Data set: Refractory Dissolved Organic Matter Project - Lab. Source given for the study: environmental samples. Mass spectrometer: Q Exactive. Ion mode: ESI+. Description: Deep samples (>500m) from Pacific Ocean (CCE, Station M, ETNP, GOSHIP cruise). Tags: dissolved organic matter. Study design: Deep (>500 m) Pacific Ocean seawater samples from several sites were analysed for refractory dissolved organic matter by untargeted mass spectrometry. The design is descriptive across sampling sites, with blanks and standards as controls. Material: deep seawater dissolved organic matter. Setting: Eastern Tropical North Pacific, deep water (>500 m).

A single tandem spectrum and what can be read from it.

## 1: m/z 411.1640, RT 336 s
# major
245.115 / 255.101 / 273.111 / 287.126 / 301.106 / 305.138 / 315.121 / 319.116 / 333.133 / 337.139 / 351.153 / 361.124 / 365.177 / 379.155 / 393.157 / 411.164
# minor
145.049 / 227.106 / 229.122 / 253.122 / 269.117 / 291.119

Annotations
1 (411.1640): The ion is C20H27O9+.
Annotated peaks: 411.164 = precursor; 333.133 = C18H21O6+ loss of C2H6O3; 319.116 = C17H19O6+ loss of C3H8O3; 315.121 = C18H19O5+ loss of C2H8O4; 305.138 = C17H21O5+ loss of C3H6O4; 301.106 = C17H17O5+ loss of C3H10O4; 287.126 = C17H19O4+ loss of C3H8O5; 273.111 = C16H17O4+ loss of C4H10O5; 269.117 = C17H17O3+ loss of C3H10O6; 253.122 = C17H17O2+ loss of C3H10O7; 229.122 = C15H17O2+ loss of C5H10O7; 227.106 = C15H15O2+ loss of C5H12O7; 145.049 = C6H9O4+
